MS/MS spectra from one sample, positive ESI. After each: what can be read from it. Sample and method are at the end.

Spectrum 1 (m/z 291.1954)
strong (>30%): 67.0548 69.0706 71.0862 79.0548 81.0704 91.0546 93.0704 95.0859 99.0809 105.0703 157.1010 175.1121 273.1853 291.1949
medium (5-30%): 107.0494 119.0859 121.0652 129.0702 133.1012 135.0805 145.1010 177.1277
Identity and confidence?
Assigned ions: 273.1853 C18H25O2+, 95.0859 C7H11+, 93.0704 C7H9+. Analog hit: Prostaglandin A1 | CCCCCC(O)C=CC1C=CC(=O)C1CCCCCCC(=O)O | [M+H-H2O]+ | delta -28.0313 | -C2H4. Ion formula C18H27O3+. The formula is firmer than the structure. tR 7.4 min.

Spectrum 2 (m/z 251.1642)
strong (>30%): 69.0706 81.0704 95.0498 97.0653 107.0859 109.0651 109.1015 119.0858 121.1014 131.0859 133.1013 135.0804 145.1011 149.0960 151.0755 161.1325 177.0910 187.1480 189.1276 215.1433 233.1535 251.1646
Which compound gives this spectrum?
Fragments: 151.0755 C9H11O2+, 145.1011 C11H13+. C15H23O3+; most likely C15H22O3 as [M+H]+. No structure assigned. (p = 0.90). tR 7.4 min.
Chance of each structure for C15H22O3 [M+H]+: 2-cis,4-trans-xanthoxin, CC(C=CC12OC1(C)CC(O)CC2(C)C)=CC=O, p=40%; not listed, p=60%

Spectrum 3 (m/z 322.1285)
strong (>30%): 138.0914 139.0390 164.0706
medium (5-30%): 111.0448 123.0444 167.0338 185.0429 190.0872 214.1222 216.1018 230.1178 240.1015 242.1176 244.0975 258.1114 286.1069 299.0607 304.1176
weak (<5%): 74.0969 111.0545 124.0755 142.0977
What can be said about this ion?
Main product ions: 242.1176 C15H16NO2+, 230.1178 C14H16NO2+, 167.0338 C8H7O4+, 164.0706 C9H10NO2+, 139.0390 C7H7O3+, 138.0914 C8H12NO+. C16H20NO6+; most likely C16H19NO6 as [M+H]+. No structure assigned. (p = 0.94). tR 7.4 min.

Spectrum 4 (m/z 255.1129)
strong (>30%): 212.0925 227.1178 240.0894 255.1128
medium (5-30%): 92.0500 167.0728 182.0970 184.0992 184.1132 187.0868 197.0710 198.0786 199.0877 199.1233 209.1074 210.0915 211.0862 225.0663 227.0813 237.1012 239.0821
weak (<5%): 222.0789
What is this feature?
Fragments: 227.1178 C14H15N2O+, 227.0813 C13H11N2O2+, 199.1233 C13H15N2+. C15H15N2O2+; most likely C15H14N2O2 as [M+H]+. No structure assigned. (p = 0.90). tR 7.4 min.

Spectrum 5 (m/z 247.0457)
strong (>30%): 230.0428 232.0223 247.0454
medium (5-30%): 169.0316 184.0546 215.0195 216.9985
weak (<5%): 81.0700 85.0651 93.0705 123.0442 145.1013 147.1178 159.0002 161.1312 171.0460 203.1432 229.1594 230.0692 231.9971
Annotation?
C10H15O3S2+; most likely C10H14O3S2 as [M+H]+. No structure assigned. Class: Benzene and substituted derivatives. (p = 0.95). tR 7.6 min.
Chance of each structure for C10H14O3S2 [M+H]+: COc1cc([S+](C)[O-])c(OC)cc1SC (in silico), p=22%; not listed, p=78%

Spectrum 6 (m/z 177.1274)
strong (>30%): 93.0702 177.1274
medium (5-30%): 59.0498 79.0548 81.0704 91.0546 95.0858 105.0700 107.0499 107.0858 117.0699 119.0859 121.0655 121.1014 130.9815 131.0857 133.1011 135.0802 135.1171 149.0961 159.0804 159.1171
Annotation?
Peaks explained: 159.1171 C12H15+, 131.0857 C10H11+, 107.0858 C8H11+, 93.0702 C7H9+. Ion formula C12H17O+; adduct and structure open. (p = 1.00). tR 7.6 min.

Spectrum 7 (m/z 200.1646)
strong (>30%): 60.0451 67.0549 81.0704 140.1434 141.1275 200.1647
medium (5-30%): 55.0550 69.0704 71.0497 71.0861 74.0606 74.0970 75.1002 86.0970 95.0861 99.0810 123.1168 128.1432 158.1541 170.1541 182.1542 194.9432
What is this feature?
Assigned ions: 140.1434 C9H18N+, 81.0704 C6H9+, 60.0451 C2H6NO+. Ion formula C11H22NO2+; adduct and structure open. (p = 0.97). tR 7.7 min.

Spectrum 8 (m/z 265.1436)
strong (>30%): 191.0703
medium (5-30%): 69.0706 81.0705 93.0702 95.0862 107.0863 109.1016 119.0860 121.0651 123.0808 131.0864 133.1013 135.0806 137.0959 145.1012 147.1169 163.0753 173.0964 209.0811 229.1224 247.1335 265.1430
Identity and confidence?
Fragments: 247.1335 C15H19O3+, 191.0703 C11H11O3+. C15H21O4+; most likely C15H20O4 as [M+H]+. No structure assigned. (p = 0.85). tR 7.8 min.
Chance of each structure for C15H20O4 [M+H]+: Hulupinic acid, CC(C)=CCC1(CC=C(C)C)C(=O)C(O)=C(O)C1=O, p=17%; not listed, p=83%

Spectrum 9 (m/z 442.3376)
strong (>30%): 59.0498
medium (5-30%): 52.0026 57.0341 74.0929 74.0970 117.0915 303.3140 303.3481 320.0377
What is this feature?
Peaks explained: 117.0915 C6H13O2+, 59.0498 C3H7O+, 57.0341 C3H5O+. Ion formula C21H48NO8+; adduct and structure open. Class: Organooxygen compounds. (p = 0.91). tR 7.8 min.

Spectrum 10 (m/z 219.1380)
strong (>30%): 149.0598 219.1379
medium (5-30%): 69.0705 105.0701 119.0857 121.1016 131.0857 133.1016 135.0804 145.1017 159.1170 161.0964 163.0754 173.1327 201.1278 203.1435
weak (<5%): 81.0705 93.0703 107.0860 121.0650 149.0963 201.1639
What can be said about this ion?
Assigned ions: 163.0754 C10H11O2+, 161.0964 C11H13O+, 159.1170 C12H15+, 149.0598 C9H9O2+. Ion formula C14H19O2+; adduct and structure open. (p = 1.00). tR 7.9 min.

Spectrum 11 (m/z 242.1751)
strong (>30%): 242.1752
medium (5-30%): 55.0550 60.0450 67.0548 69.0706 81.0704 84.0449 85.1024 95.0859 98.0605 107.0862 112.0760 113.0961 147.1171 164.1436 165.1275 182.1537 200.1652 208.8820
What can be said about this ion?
Assigned ions: 182.1537 C11H20NO+, 95.0859 C7H11+. Ion formula C13H24NO3+; adduct and structure open. (p = 0.96). tR 8.0 min.

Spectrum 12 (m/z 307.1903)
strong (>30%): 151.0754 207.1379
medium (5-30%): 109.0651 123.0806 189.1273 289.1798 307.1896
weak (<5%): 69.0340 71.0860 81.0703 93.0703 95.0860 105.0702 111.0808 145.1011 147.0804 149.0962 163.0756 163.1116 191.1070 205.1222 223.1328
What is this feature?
Fragment formulas: 207.1379 C13H19O2+, 189.1273 C13H17O+, 151.0754 C9H11O2+. Ion formula C18H27O4+; adduct and structure open. (p = 0.97). tR 8.0 min.

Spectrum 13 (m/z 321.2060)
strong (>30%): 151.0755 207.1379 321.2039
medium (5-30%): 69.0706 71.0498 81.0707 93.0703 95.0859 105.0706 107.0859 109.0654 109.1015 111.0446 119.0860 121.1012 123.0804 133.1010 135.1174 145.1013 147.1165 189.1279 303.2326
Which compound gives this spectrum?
Main product ions: 207.1379 C13H19O2+, 151.0755 C9H11O2+. Ion formula C19H29O4+; adduct and structure open. (p = 1.00). tR 8.0 min.

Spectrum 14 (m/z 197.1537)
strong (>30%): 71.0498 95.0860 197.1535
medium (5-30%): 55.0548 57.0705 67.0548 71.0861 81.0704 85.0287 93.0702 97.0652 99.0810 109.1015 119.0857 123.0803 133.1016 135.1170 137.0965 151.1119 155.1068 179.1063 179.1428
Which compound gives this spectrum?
Ion formula C12H21O2+; adduct and structure open. (p = 0.98). tR 8.1 min.

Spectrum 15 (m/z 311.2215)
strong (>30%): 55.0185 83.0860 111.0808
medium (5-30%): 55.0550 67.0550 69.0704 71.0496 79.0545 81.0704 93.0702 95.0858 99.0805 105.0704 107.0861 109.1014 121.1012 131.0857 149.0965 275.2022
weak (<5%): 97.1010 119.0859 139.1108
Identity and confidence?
Fragment formulas: 111.0808 C7H11O+, 55.0185 C3H3O+. Ion formula C18H31O4+; adduct and structure open. (p = 0.99). tR 8.1 min.

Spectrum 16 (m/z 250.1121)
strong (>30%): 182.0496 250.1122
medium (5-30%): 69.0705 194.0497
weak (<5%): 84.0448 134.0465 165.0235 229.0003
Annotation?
Ion formula C11H16N5S+; adduct and structure open. (p = 1.00). tR 8.3 min.

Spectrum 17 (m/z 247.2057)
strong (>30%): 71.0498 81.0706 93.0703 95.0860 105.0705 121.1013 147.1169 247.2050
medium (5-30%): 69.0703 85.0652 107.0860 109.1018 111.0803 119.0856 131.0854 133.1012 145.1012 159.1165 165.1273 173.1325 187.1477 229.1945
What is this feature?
Peaks explained: 95.0860 C7H11+, 93.0703 C7H9+. Ion formula C17H27O+; adduct and structure open. (p = 1.00). tR 8.4 min.

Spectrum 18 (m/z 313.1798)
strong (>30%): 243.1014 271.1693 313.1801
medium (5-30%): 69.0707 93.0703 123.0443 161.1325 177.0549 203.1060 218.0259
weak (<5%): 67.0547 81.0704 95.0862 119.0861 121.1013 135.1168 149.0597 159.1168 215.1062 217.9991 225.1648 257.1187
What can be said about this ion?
Main product ions: 271.1693 C18H23O2+, 243.1014 C15H15O3+, 177.0549 C10H9O3+, 161.1325 C12H17+, 123.0443 C7H7O2+, 69.0707 C5H9+. Ion formula C20H25O3+; adduct and structure open. (p = 1.00). tR 8.4 min.

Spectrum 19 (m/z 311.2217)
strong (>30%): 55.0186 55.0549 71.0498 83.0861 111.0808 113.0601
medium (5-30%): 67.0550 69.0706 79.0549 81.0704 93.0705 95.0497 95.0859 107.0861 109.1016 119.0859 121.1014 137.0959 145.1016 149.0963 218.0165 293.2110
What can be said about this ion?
Fragment formulas: 113.0601 C6H9O2+, 111.0808 C7H11O+, 83.0861 C6H11+, 71.0498 C4H7O+, 55.0549 C4H7+, 55.0186 C3H3O+. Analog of FA 18:2;O; mass difference +13.9793, +O -H2. Likely C18H30O4, observed as [M+H]+. The scaffold is a hypothesis. tR 8.5 min.

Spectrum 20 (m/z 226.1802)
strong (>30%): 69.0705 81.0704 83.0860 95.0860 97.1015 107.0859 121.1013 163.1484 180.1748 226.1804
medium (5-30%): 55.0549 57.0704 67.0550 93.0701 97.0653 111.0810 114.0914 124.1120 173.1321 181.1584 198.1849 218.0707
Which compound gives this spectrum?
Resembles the [M+H-H2O]+ spectrum of FA 13:1;O2 (m/z 227.1642); the precursor differs by +HN -O. Ion formula C13H24NO2+. Suggests O replaced by NH (such as acid to amide). The scaffold is a hypothesis. tR 8.5 min.

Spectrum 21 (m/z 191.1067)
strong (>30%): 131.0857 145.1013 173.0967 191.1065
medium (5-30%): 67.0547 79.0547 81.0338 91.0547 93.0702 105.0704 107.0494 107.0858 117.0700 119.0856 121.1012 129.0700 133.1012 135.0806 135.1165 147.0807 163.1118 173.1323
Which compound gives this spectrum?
Main product ions: 173.0967 C12H13O+, 163.1118 C11H15O+, 145.1013 C11H13+, 131.0857 C10H11+. Ion formula C12H15O2+; adduct and structure open. (p = 1.00). tR 8.5 min.

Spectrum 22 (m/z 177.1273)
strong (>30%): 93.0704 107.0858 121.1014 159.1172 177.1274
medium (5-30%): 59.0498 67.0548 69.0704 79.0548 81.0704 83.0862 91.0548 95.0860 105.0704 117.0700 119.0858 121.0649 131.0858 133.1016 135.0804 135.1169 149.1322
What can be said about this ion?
Assigned ions: 159.1172 C12H15+, 121.1014 C9H13+, 107.0858 C8H11+, 95.0860 C7H11+, 93.0704 C7H9+, 81.0704 C6H9+. Ion formula C12H17O+; adduct and structure open. (p = 1.00). tR 8.5 min.

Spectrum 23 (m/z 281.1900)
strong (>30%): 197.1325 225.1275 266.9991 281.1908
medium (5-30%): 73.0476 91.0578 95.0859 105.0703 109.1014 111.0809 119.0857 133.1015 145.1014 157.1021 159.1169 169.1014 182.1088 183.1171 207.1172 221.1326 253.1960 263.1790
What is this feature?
Fragment formulas: 225.1275 C16H17O+, 197.1325 C15H17+, 145.1014 C11H13+. Ion formula C20H25O+; adduct and structure open. (p = 0.99). tR 8.6 min.

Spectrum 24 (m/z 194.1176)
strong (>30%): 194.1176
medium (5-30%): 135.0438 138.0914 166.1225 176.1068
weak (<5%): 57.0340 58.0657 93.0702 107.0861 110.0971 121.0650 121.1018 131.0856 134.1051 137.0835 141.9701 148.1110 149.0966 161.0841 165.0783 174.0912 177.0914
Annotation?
Fragment formulas: 176.1068 C11H14NO+, 166.1225 C10H16NO+, 138.0914 C8H12NO+, 135.0438 C8H7O2+. C11H16NO2+; most likely C11H15NO2 as [M+H]+. No structure assigned. (p = 0.92). tR 8.8 min.

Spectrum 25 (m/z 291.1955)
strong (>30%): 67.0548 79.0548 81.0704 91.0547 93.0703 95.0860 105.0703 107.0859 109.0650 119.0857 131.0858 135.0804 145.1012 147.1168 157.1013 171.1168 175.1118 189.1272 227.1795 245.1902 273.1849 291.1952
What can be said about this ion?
Fragment formulas: 273.1849 C18H25O2+, 135.0804 C9H11O+, 119.0857 C9H11+, 95.0860 C7H11+, 93.0703 C7H9+, 81.0704 C6H9+. Ion formula C18H27O3+; adduct and structure open. (p = 1.00). tR 8.9 min.

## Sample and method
Organism or sample type: Synechococcus sp. PCC 7502
Mass spectrometer: Q Exactive HF
Study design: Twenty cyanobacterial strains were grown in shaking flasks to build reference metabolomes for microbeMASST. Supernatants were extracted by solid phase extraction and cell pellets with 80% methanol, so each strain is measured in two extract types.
Setting: shaking flask culture
Material: culture supernatant
Extract: solid phase extraction
Title: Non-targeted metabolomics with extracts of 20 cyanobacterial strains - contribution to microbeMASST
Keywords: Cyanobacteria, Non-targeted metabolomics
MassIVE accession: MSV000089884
